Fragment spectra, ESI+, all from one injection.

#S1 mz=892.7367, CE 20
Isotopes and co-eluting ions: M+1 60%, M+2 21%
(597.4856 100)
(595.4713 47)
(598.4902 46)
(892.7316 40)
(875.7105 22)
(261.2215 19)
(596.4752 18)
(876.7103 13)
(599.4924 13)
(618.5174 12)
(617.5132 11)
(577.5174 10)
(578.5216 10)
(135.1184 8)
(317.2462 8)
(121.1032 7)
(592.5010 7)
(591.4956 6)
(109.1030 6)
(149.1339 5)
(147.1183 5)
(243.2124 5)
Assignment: triacylglycerol; TG 54:8; C57H94O6; [M+NH4]+. Eluted at 466 s.
Peak assignments: 892.7316: C57H98NO6+ (precursor); 876.7103: C56H94NO6+ loss of CH4; 875.7105: C57H95O6+ loss of NH3; 617.5132: C39H69O5+; 597.4856: C39H65O4+; 595.4713: C39H63O4+; 591.4956: C37H67O5+; 577.5174: C37H69O4+; 317.2462: C21H33O2+; 261.2215: C18H29O+

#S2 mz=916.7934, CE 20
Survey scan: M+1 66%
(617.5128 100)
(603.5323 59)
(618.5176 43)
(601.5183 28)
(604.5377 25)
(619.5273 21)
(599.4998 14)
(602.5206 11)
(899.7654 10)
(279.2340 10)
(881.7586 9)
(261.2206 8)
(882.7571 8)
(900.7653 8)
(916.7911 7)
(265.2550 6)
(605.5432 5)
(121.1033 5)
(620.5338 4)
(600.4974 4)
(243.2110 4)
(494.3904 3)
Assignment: Ion formula probably C57H106NO7+. Eluted at 466 s.
Peak assignments: 916.7911: C57H106NO7+ (precursor); 900.7653: C56H102NO7+ loss of CH4; 899.7654: C57H103O7+ loss of NH3; 882.7571: C56H100NO6+ loss of CH6O; 881.7586: C57H101O6+ loss of H2O + NH3; 619.5273: C39H71O5+; 617.5128: C39H69O5+; 603.5323: C39H71O4+; 601.5183: C39H69O4+; 600.4974: C38H66NO4+; 261.2206: C18H29O+

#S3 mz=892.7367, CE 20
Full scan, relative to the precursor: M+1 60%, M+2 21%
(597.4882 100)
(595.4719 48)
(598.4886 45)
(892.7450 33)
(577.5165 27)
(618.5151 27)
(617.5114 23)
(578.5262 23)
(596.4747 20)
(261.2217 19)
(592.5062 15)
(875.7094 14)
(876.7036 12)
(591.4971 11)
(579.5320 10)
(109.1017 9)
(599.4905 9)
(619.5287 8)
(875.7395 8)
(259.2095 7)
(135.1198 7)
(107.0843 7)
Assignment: Lipid: TG 54:8 (C57H94O6, [M+NH4]+). Eluted at 466 s.
Peak assignments: 892.7450: C57H98NO6+ (precursor); 876.7036: C56H94NO6+ loss of CH4; 875.7094: C57H95O6+ loss of NH3; 619.5287: C39H71O5+; 617.5114: C39H69O5+; 597.4882: C39H65O4+; 595.4719: C39H63O4+; 591.4971: C37H67O5+; 577.5165: C37H69O4+; 261.2217: C18H29O+; 109.1017: C8H13+

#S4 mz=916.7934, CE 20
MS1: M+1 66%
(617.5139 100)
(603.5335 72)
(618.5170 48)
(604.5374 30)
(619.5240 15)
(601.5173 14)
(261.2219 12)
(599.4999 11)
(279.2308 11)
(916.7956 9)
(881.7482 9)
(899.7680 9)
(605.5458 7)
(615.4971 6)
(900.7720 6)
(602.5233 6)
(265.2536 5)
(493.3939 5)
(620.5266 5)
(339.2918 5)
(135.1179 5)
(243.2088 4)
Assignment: Ion formula probably C57H106NO7+. Eluted at 467 s.
Peak assignments: 916.7956: C57H106NO7+ (precursor); 899.7680: C57H103O7+ loss of NH3; 617.5139: C39H69O5+; 615.4971: C39H67O5+; 603.5335: C39H71O4+; 601.5173: C39H69O4+; 599.4999: C39H67O4+; 279.2308: C18H31O2+; 265.2536: C18H33O+; 261.2219: C18H29O+

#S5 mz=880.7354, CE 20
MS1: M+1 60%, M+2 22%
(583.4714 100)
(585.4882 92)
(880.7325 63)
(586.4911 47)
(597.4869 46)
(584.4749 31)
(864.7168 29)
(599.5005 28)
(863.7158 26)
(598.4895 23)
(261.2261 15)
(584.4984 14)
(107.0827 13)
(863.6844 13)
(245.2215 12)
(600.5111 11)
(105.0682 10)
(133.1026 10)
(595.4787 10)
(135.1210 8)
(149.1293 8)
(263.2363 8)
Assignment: [M+NH4]+ of TG 53:7, C56H94O6 (rule-based lipid annotation). Eluted at 467 s.
Peak assignments: 880.7325: C56H98NO6+ (precursor); 864.7168: C56H96O6+•; 863.7158: C56H95O6+ loss of NH3; 600.5111: C39H68O4+•; 599.5005: C39H67O4+; 597.4869: C39H65O4+; 585.4882: C38H65O4+; 583.4714: C38H63O4+; 263.2363: C18H31O+

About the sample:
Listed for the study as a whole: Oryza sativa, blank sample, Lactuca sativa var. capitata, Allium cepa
Acquired on: Waters Xevo G2 Q-Tof
Run details: tissue: seed; cultivar: Masshokutou; bio material: MAFF:JP27603; biomaterial provider: NARO Genebank; organism: Glycine max
Dataset: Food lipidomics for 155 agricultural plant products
